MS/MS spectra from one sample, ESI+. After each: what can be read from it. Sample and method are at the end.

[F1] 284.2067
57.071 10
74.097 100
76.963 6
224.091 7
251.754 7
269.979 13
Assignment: No annotation. Retention time: 1.0 min.

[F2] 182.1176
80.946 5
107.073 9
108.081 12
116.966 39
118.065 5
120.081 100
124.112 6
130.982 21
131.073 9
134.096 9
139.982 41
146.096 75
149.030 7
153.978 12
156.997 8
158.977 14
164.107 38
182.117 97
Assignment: Likely formula C10H15NO2 ([M+H]+, ion C10H16NO2+). Retention time: 1.1 min.
Peak assignments: 108.081 = C7H10N+ | 118.065 = C8H8N+ | 120.081 = C8H10N+ | 124.112 = C8H14N+ | 134.096 = C9H12N+ | 146.096 = C10H12N+ | 164.107 = C10H14NO+ | 182.117 = C10H16NO2+ precursor

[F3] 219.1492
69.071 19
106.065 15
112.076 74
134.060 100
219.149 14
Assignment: Likely formula C13H18N2O ([M+H]+, ion C13H19N2O+). Retention time: 1.1 min.
Ranked candidates for C13H18N2O [M+H]+: N-methyl-N-phenylpiperidine-1-carboxamide, CN(C(=O)N1CCCCC1)c1ccccc1, p=0.17 | none of these, p=0.83
Peak assignments: 69.071 = C5H9+ | 106.065 = C7H8N+ | 112.076 = C6H10NO+ | 134.060 = C8H8NO+ | 219.149 = C13H19N2O+ precursor

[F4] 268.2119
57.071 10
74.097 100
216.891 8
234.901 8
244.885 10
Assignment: Unknown. Retention time: 1.1 min.

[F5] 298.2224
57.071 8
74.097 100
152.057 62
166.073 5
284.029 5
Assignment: No confident match or formula. Retention time: 1.1 min.

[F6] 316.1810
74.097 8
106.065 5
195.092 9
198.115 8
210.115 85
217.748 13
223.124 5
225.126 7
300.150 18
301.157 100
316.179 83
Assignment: No confident match or formula. Retention time: 1.1 min.

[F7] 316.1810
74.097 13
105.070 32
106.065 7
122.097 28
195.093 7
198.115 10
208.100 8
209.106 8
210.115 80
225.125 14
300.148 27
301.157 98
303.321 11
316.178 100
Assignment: Unassigned. Retention time: 1.2 min.

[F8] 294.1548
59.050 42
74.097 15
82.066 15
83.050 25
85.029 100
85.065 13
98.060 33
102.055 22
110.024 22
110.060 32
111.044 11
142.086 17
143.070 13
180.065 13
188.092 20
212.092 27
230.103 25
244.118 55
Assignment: Likely formula C12H23NO7 ([M+H]+, ion C12H24NO7+). Likely class: Organooxygen compounds. Retention time: 1.3 min.
Peak assignments: 59.050 = C3H7O+ | 74.097 = C4H12N+ | 82.066 = C5H8N+ | 83.050 = C5H7O+ | 85.029 = C4H5O2+ | 85.065 = C5H9O+ | 98.060 = C5H8NO+ | 102.055 = C4H8NO2+ | 110.024 = C5H4NO2+ | 110.060 = C6H8NO+ | 111.044 = C6H7O2+ | 142.086 = C7H12NO2+ | 143.070 = C7H11O3+ | 188.092 = C8H14NO4+ | 212.092 = C10H14NO4+ | 230.103 = C10H16NO5+ | 244.118 = C11H18NO5+

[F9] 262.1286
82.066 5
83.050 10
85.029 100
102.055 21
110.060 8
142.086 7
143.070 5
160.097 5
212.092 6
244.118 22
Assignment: Likely formula C11H19NO6 ([M+H]+, ion C11H20NO6+). Retention time: 1.3 min.
Peak assignments: 82.066 = C5H8N+ | 83.050 = C5H7O+ | 85.029 = C4H5O2+ | 102.055 = C4H8NO2+ | 110.060 = C6H8NO+ | 142.086 = C7H12NO2+ | 143.070 = C7H11O3+ | 160.097 = C7H14NO3+ | 212.092 = C10H14NO4+

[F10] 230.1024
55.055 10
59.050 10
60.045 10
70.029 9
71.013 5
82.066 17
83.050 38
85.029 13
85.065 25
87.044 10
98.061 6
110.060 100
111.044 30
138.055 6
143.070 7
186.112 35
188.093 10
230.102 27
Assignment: Composition C10H16NO5+; not identified further. Retention time: 1.3 min.
Peak assignments: 55.055 = C4H7+ | 59.050 = C3H7O+ | 60.045 = C2H6NO+ | 70.029 = C3H4NO+ | 71.013 = C3H3O2+ | 82.066 = C5H8N+ | 83.050 = C5H7O+ | 85.029 = C4H5O2+ | 85.065 = C5H9O+ | 87.044 = C4H7O2+ | 98.061 = C5H8NO+ | 110.060 = C6H8NO+ | 111.044 = C6H7O2+ | 138.055 = C7H8NO2+ | 143.070 = C7H11O3+ | 186.112 = C9H16NO3+ | 188.093 = C8H14NO4+ | 230.102 = C10H16NO5+ precursor

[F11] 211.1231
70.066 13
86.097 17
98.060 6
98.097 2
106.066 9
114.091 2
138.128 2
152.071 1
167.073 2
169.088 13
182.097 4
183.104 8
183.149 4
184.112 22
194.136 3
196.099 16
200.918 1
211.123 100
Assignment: Likely formula C14H14N2 ([M+H]+, ion C14H15N2+). Retention time: 1.4 min.
Ranked candidates for C14H14N2 [M+H]+: CN(c1ccccc1)c1ccc(C=N)cc1 (in silico), p=0.10 | none of these, p=0.90
Peak assignments: 70.066 = C4H8N+ | 106.066 = C7H8N+ | 169.088 = C12H11N+• | 182.097 = C13H12N+ | 183.104 = C13H13N+• | 184.112 = C13H14N+ | 196.099 = C13H12N2+• | 211.123 = C14H15N2+ precursor

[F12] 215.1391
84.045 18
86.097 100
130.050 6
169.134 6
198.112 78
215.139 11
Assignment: Likely formula C10H18N2O3 ([M+H]+, ion C10H19N2O3+). Likely class: Carboxylic acids and derivatives. Retention time: 1.4 min.
Ranked candidates for C10H18N2O3 [M+H]+: 2-amino-5-oxo-5-piperidin-1-ylpentanoic acid, NC(CCC(=O)N1CCCCC1)C(=O)O (in silico), p=0.13 | none of these, p=0.87
Peak assignments: 84.045 = C4H6NO+ | 86.097 = C5H12N+ | 130.050 = C5H8NO3+ | 169.134 = C9H17N2O+ | 198.112 = C10H16NO3+ | 215.139 = C10H19N2O3+ precursor

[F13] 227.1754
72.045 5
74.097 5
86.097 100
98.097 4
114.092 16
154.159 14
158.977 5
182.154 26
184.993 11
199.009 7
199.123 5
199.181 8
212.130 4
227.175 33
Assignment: Composition C12H23N2O2+; not identified further. Likely class: Carboxylic acids and derivatives. Retention time: 1.4 min.
Peak assignments: 72.045 = C3H6NO+ | 74.097 = C4H12N+ | 86.097 = C5H12N+ | 98.097 = C6H12N+ | 114.092 = C6H12NO+ | 154.159 = C10H20N+ | 182.154 = C11H20NO+ | 199.181 = C11H23N2O+ | 227.175 = C12H23N2O2+ precursor

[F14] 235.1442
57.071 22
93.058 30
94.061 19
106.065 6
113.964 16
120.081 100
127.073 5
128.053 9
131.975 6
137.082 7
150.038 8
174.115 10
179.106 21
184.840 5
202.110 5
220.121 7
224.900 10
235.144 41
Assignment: Composition C13H19N2O2+; not identified further. This ion alone may not settle the call. Retention time: 1.4 min.
Peak assignments: 57.071 = C4H9+ | 93.058 = C6H7N+• | 106.065 = C7H8N+ | 120.081 = C8H10N+ | 174.115 = C11H14N2+• | 235.144 = C13H19N2O2+ precursor

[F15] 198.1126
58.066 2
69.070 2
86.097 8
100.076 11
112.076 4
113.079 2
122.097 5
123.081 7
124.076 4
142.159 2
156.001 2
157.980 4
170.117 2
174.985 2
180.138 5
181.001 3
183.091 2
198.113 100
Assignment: Composition C10H16NO3+; not identified further. Retention time: 1.4 min.
Peak assignments: 58.066 = C3H8N+ | 69.070 = C5H9+ | 86.097 = C5H12N+ | 100.076 = C5H10NO+ | 112.076 = C6H10NO+ | 122.097 = C8H12N+ | 123.081 = C8H11O+ | 124.076 = C7H10NO+ | 170.117 = C9H16NO2+ | 198.113 = C10H16NO3+ precursor

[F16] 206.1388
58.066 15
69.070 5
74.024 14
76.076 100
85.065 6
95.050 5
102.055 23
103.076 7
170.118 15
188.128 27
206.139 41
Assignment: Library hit: Dexpanthenol; C9H19NO4; [M+H]+; CC(C)(CO)C(O)C(=O)NCCCO. Belongs to Lipids and lipid-like molecules > Fatty Acyls. Retention time: 1.4 min.
Peak assignments: 58.066 = C3H8N+ | 69.070 = C5H9+ | 74.024 = C2H4NO2+ | 76.076 = C3H10NO+ | 85.065 = C5H9O+ | 95.050 = C6H7O+ | 102.055 = C4H8NO2+ from *C(=O)NCCCO | 103.076 = C5H11O2+ from *C(O)C(C)(C)CO | 170.118 = C9H16NO2+ | 188.128 = C9H18NO3+ | 206.139 = C9H20NO4+ precursor

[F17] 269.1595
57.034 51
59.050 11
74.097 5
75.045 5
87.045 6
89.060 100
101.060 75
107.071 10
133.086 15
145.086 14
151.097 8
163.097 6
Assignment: Likely formula C11H24O7 ([M+H]+, ion C11H25O7+). Retention time: 1.4 min.
Ranked candidates for C11H24O7 [M+H]+: 1,3-bis[2-(2-hydroxyethoxy)ethoxy]propan-2-ol, OCCOCCOCC(O)COCCOCCO, p=0.15 | OCCOCCOCCOCC(O)COCCO (in silico), p=0.08 | OCCOCCOCCOCCOCC(O)CO, p=0.08 | 2-[2-[1,3-bis(2-hydroxyethoxy)propan-2-yloxy]ethoxy]ethanol, OCCOCCOC(COCCO)COCCO, p=0.04 | none of these, p=0.65
Peak assignments: 57.034 = C3H5O+ | 59.050 = C3H7O+ | 75.045 = C3H7O2+ | 87.045 = C4H7O2+ | 89.060 = C4H9O2+ | 101.060 = C5H9O2+ | 107.071 = C4H11O3+ | 133.086 = C6H13O3+ | 145.086 = C7H13O3+ | 151.097 = C6H15O4+ | 163.097 = C7H15O4+

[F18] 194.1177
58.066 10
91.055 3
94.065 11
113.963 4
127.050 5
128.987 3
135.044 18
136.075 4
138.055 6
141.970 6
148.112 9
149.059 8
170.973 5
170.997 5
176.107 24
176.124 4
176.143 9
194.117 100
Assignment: Composition C11H16NO2+; not identified further. Retention time: 1.5 min.
Peak assignments: 58.066 = C3H8N+ | 91.055 = C7H7+ | 94.065 = C6H8N+ | 135.044 = C8H7O2+ | 136.075 = C8H10NO+ | 138.055 = C7H8NO2+ | 148.112 = C10H14N+ | 149.059 = C9H9O2+ | 176.107 = C11H14NO+ | 194.117 = C11H16NO2+ precursor

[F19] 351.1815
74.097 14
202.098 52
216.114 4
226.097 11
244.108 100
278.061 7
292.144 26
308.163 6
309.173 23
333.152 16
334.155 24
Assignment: Best ion formula, uncertain: C20H23N4O2+. Retention time: 1.6 min.
Peak assignments: 74.097 = C4H12N+ | 202.098 = C11H12N3O+ | 216.114 = C12H14N3O+ | 244.108 = C13H14N3O2+ | 292.144 = C18H18N3O+ | 334.155 = C20H20N3O2+

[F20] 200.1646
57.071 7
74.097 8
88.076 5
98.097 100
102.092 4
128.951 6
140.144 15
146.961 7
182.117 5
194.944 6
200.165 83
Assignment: Composition C11H22NO2+; not identified further. Retention time: 1.6 min.
Peak assignments: 57.071 = C4H9+ | 74.097 = C4H12N+ | 88.076 = C4H10NO+ | 98.097 = C6H12N+ | 102.092 = C5H12NO+ | 140.144 = C9H18N+ | 200.165 = C11H22NO2+ precursor

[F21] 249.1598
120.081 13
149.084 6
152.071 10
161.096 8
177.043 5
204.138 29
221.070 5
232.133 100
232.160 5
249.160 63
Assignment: Composition C14H21N2O2+; not identified further. Retention time: 1.6 min.
Peak assignments: 120.081 = C8H10N+ | 152.071 = C8H10NO2+ | 161.096 = C11H13O+ | 204.138 = C13H18NO+ | 232.133 = C14H18NO2+ | 249.160 = C14H21N2O2+ precursor

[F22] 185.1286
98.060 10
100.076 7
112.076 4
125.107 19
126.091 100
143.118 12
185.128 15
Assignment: Composition C9H17N2O2+; not identified further. Retention time: 1.6 min.
Peak assignments: 98.060 = C5H8NO+ | 100.076 = C5H10NO+ | 112.076 = C6H10NO+ | 125.107 = C7H13N2+ | 126.091 = C7H12NO+ | 143.118 = C7H15N2O+ | 185.128 = C9H17N2O2+ precursor

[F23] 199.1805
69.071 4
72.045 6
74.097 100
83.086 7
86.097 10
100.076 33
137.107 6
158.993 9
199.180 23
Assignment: Likely formula C11H22N2O ([M+H]+, ion C11H23N2O+). Likely class: Organic carbonic acids and derivatives. Retention time: 1.6 min.
Ranked candidates for C11H22N2O [M+H]+: 3-cyclohexyl-1,1-diethylurea, CCN(CC)C(=O)NC1CCCCC1, p=0.20 | none of these, p=0.80
Peak assignments: 69.071 = C5H9+ | 72.045 = C3H6NO+ | 74.097 = C4H12N+ | 83.086 = C6H11+ | 86.097 = C5H12N+ | 100.076 = C5H10NO+ | 137.107 = C8H13N2+ | 199.180 = C11H23N2O+ precursor

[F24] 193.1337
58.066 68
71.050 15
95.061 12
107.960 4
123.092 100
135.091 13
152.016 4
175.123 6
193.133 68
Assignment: Composition C11H17N2O+; not identified further. Retention time: 1.6 min.
Peak assignments: 58.066 = C3H8N+ | 71.050 = C4H7O+ | 95.061 = C5H7N2+ | 123.092 = C7H11N2+ | 135.091 = C8H11N2+ | 175.123 = C11H15N2+ | 193.133 = C11H17N2O+ precursor

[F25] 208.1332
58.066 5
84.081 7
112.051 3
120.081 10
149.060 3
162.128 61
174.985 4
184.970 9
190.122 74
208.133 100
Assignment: Composition C12H18NO2+; not identified further. Retention time: 1.7 min.
Peak assignments: 58.066 = C3H8N+ | 84.081 = C5H10N+ | 120.081 = C8H10N+ | 149.060 = C9H9O2+ | 162.128 = C11H16N+ | 190.122 = C12H16NO+ | 208.133 = C12H18NO2+ precursor

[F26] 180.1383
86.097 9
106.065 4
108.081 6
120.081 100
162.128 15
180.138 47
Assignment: Composition C11H18NO+; not identified further. Retention time: 1.7 min.
Peak assignments: 86.097 = C5H12N+ | 106.065 = C7H8N+ | 108.081 = C7H10N+ | 120.081 = C8H10N+ | 162.128 = C11H16N+ | 180.138 = C11H18NO+ precursor

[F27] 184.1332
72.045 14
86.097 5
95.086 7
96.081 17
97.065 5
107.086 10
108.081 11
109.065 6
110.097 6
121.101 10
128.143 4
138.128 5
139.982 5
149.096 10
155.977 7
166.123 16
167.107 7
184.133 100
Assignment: Composition C10H18NO2+; not identified further. Retention time: 1.8 min.
Peak assignments: 72.045 = C3H6NO+ | 86.097 = C5H12N+ | 95.086 = C7H11+ | 96.081 = C6H10N+ | 97.065 = C6H9O+ | 107.086 = C8H11+ | 108.081 = C7H10N+ | 109.065 = C7H9O+ | 110.097 = C7H12N+ | 121.101 = C9H13+ | 128.143 = C8H18N+ | 138.128 = C9H16N+ | 149.096 = C10H13O+ | 166.123 = C10H16NO+ | 167.107 = C10H15O2+ | 184.133 = C10H18NO2+ precursor

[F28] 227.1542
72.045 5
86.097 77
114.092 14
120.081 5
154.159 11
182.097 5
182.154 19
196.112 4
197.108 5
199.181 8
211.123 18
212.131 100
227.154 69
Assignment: Likely formula C15H18N2 ([M+H]+, ion C15H19N2+). Retention time: 1.8 min.
Ranked candidates for C15H18N2 [M+H]+: N-methyl-4-[[4-(methylamino)phenyl]methyl]aniline, CNc1ccc(Cc2ccc(NC)cc2)cc1, p=0.39 | none of these, p=0.61
Peak assignments: 86.097 = C5H12N+ | 120.081 = C8H10N+ | 182.097 = C13H12N+ | 196.112 = C14H14N+ | 197.108 = C13H13N2+ | 211.123 = C14H15N2+ | 212.131 = C14H16N2+• | 227.154 = C15H19N2+ precursor

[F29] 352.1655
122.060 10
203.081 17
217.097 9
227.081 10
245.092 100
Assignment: Likely formula C20H21N3O3 ([M+H]+, ion C20H22N3O3+). Retention time: 1.9 min.
Peak assignments: 122.060 = C7H8NO+ | 203.081 = C11H11N2O2+ | 217.097 = C12H13N2O2+ | 227.081 = C13H11N2O2+ | 245.092 = C13H13N2O3+

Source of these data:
MS platform: Q Exactive HF
Preparation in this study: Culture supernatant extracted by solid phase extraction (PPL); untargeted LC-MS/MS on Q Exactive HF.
Material: culture supernatant
Extract: solid phase extraction (PPL)
Dataset: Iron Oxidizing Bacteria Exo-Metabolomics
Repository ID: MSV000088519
